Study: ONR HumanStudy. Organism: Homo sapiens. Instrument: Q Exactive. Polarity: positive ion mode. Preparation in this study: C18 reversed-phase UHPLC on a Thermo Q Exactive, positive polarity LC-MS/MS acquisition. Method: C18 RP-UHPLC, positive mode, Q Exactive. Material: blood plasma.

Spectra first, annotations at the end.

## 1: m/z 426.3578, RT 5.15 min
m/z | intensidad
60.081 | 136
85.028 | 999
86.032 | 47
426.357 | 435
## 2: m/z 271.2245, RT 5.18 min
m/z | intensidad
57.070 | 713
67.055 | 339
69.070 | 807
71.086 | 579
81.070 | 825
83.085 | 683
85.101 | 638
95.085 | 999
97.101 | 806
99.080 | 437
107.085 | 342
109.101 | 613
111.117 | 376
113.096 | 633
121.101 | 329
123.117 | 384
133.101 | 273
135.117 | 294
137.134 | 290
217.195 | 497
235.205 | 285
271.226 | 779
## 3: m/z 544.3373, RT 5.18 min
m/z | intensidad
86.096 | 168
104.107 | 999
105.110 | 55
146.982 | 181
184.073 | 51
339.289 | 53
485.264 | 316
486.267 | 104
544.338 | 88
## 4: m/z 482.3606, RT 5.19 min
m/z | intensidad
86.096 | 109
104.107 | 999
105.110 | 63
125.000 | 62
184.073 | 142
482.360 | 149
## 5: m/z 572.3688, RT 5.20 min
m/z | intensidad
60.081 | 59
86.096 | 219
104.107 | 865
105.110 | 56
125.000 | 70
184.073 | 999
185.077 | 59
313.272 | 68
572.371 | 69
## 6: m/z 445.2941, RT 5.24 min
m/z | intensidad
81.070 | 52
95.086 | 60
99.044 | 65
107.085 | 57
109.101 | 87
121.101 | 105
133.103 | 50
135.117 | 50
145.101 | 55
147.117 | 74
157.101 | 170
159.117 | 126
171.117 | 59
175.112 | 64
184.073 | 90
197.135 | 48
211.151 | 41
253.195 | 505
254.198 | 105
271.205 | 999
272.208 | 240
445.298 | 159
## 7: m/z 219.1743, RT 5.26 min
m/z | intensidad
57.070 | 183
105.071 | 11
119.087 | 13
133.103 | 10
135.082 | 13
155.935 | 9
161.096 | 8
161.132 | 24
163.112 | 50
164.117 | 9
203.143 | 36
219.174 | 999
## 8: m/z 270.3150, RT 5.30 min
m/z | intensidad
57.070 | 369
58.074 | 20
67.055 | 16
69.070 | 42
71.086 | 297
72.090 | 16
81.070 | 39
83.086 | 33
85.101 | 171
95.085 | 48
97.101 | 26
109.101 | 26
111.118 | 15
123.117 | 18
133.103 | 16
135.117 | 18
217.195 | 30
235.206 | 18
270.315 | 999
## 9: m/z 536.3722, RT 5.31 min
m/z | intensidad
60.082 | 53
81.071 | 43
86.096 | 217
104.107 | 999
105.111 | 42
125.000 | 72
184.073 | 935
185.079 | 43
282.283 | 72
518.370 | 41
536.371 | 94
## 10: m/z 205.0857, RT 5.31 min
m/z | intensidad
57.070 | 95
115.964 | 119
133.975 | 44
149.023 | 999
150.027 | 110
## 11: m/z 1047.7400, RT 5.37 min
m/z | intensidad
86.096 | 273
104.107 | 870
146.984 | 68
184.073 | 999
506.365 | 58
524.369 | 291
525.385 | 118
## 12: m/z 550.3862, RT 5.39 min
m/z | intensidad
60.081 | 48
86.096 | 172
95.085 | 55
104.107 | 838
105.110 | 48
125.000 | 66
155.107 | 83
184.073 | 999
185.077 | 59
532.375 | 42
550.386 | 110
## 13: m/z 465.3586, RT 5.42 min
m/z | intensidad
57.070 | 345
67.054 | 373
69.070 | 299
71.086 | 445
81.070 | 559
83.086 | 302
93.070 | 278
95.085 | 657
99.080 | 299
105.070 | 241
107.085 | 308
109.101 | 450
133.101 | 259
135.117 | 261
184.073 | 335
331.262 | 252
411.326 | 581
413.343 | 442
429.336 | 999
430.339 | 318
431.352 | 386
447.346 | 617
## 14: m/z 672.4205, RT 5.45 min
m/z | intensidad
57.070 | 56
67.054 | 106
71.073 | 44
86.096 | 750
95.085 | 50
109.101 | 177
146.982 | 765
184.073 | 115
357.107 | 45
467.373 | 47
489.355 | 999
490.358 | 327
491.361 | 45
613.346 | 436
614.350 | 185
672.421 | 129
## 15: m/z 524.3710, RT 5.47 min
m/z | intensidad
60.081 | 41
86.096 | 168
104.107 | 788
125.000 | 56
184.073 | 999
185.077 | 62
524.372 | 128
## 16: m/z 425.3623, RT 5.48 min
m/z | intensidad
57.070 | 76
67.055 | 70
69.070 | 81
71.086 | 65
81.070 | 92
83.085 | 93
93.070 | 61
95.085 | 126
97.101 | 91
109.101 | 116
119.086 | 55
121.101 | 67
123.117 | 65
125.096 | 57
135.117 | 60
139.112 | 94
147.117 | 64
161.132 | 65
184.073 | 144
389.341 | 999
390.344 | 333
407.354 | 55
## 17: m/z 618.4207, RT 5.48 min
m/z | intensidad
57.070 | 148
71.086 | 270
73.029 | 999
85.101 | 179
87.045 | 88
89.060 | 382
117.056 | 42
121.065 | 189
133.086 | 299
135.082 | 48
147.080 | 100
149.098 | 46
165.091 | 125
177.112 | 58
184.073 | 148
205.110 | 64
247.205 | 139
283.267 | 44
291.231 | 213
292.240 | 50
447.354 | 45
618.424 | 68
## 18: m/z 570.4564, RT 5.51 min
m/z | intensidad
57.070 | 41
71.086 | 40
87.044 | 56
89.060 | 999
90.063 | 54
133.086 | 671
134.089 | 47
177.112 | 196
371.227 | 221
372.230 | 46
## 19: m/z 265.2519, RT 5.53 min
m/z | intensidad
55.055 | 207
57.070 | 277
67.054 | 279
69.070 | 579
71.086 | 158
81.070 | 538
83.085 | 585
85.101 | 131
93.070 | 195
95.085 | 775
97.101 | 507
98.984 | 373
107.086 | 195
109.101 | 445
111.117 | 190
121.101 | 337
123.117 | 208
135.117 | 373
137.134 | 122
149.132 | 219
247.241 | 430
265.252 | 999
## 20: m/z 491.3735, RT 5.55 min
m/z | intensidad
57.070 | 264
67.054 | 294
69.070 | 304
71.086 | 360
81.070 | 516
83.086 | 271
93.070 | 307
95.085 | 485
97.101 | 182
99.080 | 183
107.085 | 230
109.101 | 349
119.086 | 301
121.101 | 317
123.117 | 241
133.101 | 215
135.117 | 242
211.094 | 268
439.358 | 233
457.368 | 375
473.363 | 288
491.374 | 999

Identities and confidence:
1 (426.3578): Ion formula C25H48NO4+; adduct and structure open. Confidence 1.00.
Peak assignments: 426.357 precursor | 85.028 C4H5O2+ | 60.081 C3H10N+
2 (271.2245): Ion formula C16H31O3+; adduct and structure open. Confidence 0.97.
Peak assignments: 271.226 precursor | 235.205 C16H27O+ (2 H2O lost) | 217.195 C16H25+ (3 H2O lost) | 135.117 C10H15+ | 133.101 C10H13+ | 123.117 C9H15+ | 121.101 C9H13+ | 113.096 C7H13O+ | 111.117 C8H15+ | 109.101 C8H13+ | 107.085 C8H11+ | 99.080 C6H11O+ | 97.101 C7H13+ | 95.085 C7H11+ | 85.101 C6H13+ | 83.085 C6H11+ | 81.070 C6H9+ | 71.086 C5H11+ | 69.070 C5H9+ | 67.055 C5H7+ | 57.070 C4H9+
3 (544.3373): [M+Na]+ of LPC 18:1, C26H52NO7P; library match, given at the level the spectrum supports. Double-bond position and branching are not determined.
Peak assignments: 544.338 precursor | 485.264 C23H43NaO7P+ (C3H9N lost) | 146.982 C2H5NaO4P+ | 104.107 C5H14NO+ | 86.096 C5H12N+
4 (482.3606): C24H52NO6P, seen as [M+H]+: LPC O-16:0. Branching and the place of the chain on the backbone are not determined.
Peak assignments: 482.360 precursor | 184.073 C5H15NO4P+ | 125.000 C2H6O4P+ | 104.107 C5H14NO+ | 86.096 C5H12N+
5 (572.3688): LPC 22:4, C30H54NO7P, [M+H]+; lysophosphatidylcholine by its class-specific fragments. The chain is known only by its carbons and double bonds.
Peak assignments: 572.371 precursor | 313.272 C19H37O3+ | 184.073 C5H15NO4P+ | 125.000 C2H6O4P+ | 104.107 C5H14NO+ | 86.096 C5H12N+ | 60.081 C3H10N+
6 (445.2941): C27H41O5+; most likely C27H40O5 as [M+H]+. No structure assigned.
Peak assignments: 445.298 precursor | 271.205 C19H27O+ | 253.195 C19H25+ | 175.112 C12H15O+ | 171.117 C13H15+ | 159.117 C12H15+ | 157.101 C12H13+ | 147.117 C11H15+ | 145.101 C11H13+ | 135.117 C10H15+ | 121.101 C9H13+ | 109.101 C8H13+ | 107.085 C8H11+ | 99.044 C5H7O2+ | 95.086 C7H11+ | 81.070 C6H9+
7 (219.1743): Ion formula C15H23O+; adduct and structure open. Confidence 1.00.
Peak assignments: 219.174 precursor | 203.143 C14H19O+ (CH4 lost) | 163.112 C11H15O+ (C4H8 lost) | 161.132 C12H17+ (C3H6O lost) | 161.096 C11H13O+ (C4H10 lost) | 135.082 C9H11O+ (C6H12 lost) | 119.087 C9H11+ | 105.071 C8H9+ | 57.070 C4H9+
8 (270.3150): Ion formula C18H40N+; adduct and structure open. Class: Organonitrogen compounds. Confidence 1.00.
Peak assignments: 270.315 precursor | 111.118 C8H15+ | 97.101 C7H13+ | 85.101 C6H13+ | 83.086 C6H11+ | 71.086 C5H11+ | 69.070 C5H9+ | 57.070 C4H9+
9 (536.3722): LPC 19:1, C27H54NO7P, [M+H]+; lysophosphatidylcholine by its class-specific fragments.
Peak assignments: 536.371 precursor | 184.073 C5H15NO4P+ | 125.000 C2H6O4P+ | 104.107 C5H14NO+ | 86.096 C5H12N+ | 81.071 C6H9+ | 60.082 C3H10N+
10 (205.0857): Ion formula C12H13O3+; adduct and structure open.
Peak assignments: 149.023 C8H5O3+ (C4H8 lost) | 57.070 C4H9+
Possible structures for C12H14O4 [M+H-H2O]+ (probability): Monobutyl phthalate, CCCCOC(=O)c1ccccc1C(=O)O (40%) | something else (60%)
11 (1047.7400): Ion formula C52H109N2O14P2+; adduct and structure open.
Peak assignments: 184.073 C5H15NO4P+ | 146.984 C4H4O4P+ | 104.107 C5H14NO+ | 86.096 C5H12N+
12 (550.3862): lysophosphatidylcholine; LPC 20:1; C28H56NO7P; [M+H]+.
Peak assignments: 550.386 precursor | 532.375 C28H55NO6P+ (H2O lost) | 184.073 C5H15NO4P+ | 155.107 C9H15O2+ | 125.000 C2H6O4P+ | 104.107 C5H14NO+ | 95.085 C7H11+ | 86.096 C5H12N+ | 60.081 C3H10N+
13 (465.3586): Precursor ion composition C28H49O5+; no structure assigned.
Peak assignments: 447.346 C28H47O4+ (H2O lost) | 429.336 C28H45O3+ (2 H2O lost) | 411.326 C28H43O2+ (3 H2O lost) | 331.262 C22H35O2+ | 135.117 C10H15+ | 133.101 C10H13+ | 109.101 C8H13+ | 107.085 C8H11+ | 105.070 C8H9+ | 99.080 C6H11O+ | 95.085 C7H11+ | 93.070 C7H9+ | 83.086 C6H11+ | 81.070 C6H9+ | 71.086 C5H11+ | 69.070 C5H9+ | 67.054 C5H7+ | 57.070 C4H9+
14 (672.4205): [M+Na]+ of PC 25:1;O, C33H64NO9P.
Peak assignments: 672.421 precursor | 613.346 C30H55NaO9P+ (C3H9N lost) | 146.982 C2H5NaO4P+ | 109.101 C8H13+ | 95.085 C7H11+ | 86.096 C5H12N+ | 67.054 C5H7+ | 57.070 C4H9+
15 (524.3710): lysophosphatidylcholine; LPC 18:0; C26H54NO7P; [M+H]+.
Peak assignments: 524.372 precursor | 184.073 C5H15NO4P+ | 125.000 C2H6O4P+ | 104.107 C5H14NO+ | 86.096 C5H12N+ | 60.081 C3H10N+
16 (425.3623): C26H49O4+; most likely C26H48O4 as [M+H]+. No structure assigned.
Peak assignments: 407.354 C26H47O3+ (H2O lost) | 389.341 C26H45O2+ (2 H2O lost) | 161.132 C12H17+ | 147.117 C11H15+ | 139.112 C9H15O+ | 135.117 C10H15+ | 125.096 C8H13O+ | 123.117 C9H15+ | 121.101 C9H13+ | 119.086 C9H11+ | 109.101 C8H13+ | 97.101 C7H13+ | 95.085 C7H11+ | 93.070 C7H9+ | 83.085 C6H11+ | 81.070 C6H9+ | 71.086 C5H11+ | 69.070 C5H9+ | 67.055 C5H7+ | 57.070 C4H9+
17 (618.4207): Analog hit: Nonoxynol-9 | CCCCCCCCCc1ccc(OCCOCCOCCOCCOCCOCCOCCOCCOCCO)cc1 | [M+NH4]+ | delta -16.0313 | -CH4. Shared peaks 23, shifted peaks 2. Ion C32H60NO10+, neutral C32H56O10. The scaffold is a hypothesis.
Peak assignments: 618.424 precursor | 291.231 C19H31O2+ | 247.205 C17H27O+ | 177.112 C8H17O4+ | 165.091 C10H13O2+ | 147.080 C10H11O+ | 133.086 C6H13O3+ | 121.065 C8H9O+ | 117.056 C5H9O3+ | 89.060 C4H9O2+ | 87.045 C4H7O2+ | 85.101 C6H13+ | 73.029 C3H5O2+ | 71.086 C5H11+ | 57.070 C4H9+
18 (570.4564): C29H64NO9+; most likely C29H60O9 as [M+NH4]+. No structure assigned.
Peak assignments: 371.227 C16H35O9+ | 177.112 C8H17O4+ | 133.086 C6H13O3+ | 89.060 C4H9O2+ | 87.044 C4H7O2+ | 71.086 C5H11+ | 57.070 C4H9+
Possible structures for C29H60O9 [M+NH4]+ (probability): CCCCCCCCCCCC(C)OCCOCCOCCOCCOCCOCCOCCOCCO (26%) | CCCCCCCCCCCCCOCCOCCOCCOCCOCCOCCOCCOCCO (14%) | CCCCCCCCCCC(CC)OCCOCCOCCOCCOCCOCCOCCOCCO (in silico) (4%) | CCCCCCC(CCCCCC)OCCOCCOCCOCCOCCOCCOCCOCCO (in silico) (3%) | something else (53%)
19 (265.2519): Ion formula C18H33O+; adduct and structure open. Class: Fatty Acyls. Confidence 1.00.
Peak assignments: 265.252 precursor | 247.241 C18H31+ (H2O lost) | 149.132 C11H17+ | 135.117 C10H15+ | 123.117 C9H15+ | 121.101 C9H13+ | 111.117 C8H15+ | 109.101 C8H13+ | 107.086 C8H11+ | 97.101 C7H13+ | 95.085 C7H11+ | 93.070 C7H9+ | 85.101 C6H13+ | 83.085 C6H11+ | 81.070 C6H9+ | 71.086 C5H11+ | 69.070 C5H9+ | 67.054 C5H7+ | 57.070 C4H9+ | 55.055 C4H7+
20 (491.3735): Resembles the [M+H-H2O]+ spectrum of Panaxatriol (CC1(C)CCCC(C)(C2CCC3(C)C2C(O)CC2C4(C)CCC(O)C(C)(C)C4C(O)CC23C)O1, m/z 459.3833); the precursor differs by +O2. (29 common, 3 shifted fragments) Ion formula C30H51O5+. The scaffold is a hypothesis.
Peak assignments: 491.374 precursor | 473.363 C30H49O4+ (H2O lost) | 135.117 C10H15+ | 133.101 C10H13+ | 123.117 C9H15+ | 121.101 C9H13+ | 119.086 C9H11+ | 109.101 C8H13+ | 107.085 C8H11+ | 99.080 C6H11O+ | 95.085 C7H11+ | 93.070 C7H9+ | 83.086 C6H11+ | 81.070 C6H9+ | 69.070 C5H9+ | 67.054 C5H7+ | 57.070 C4H9+
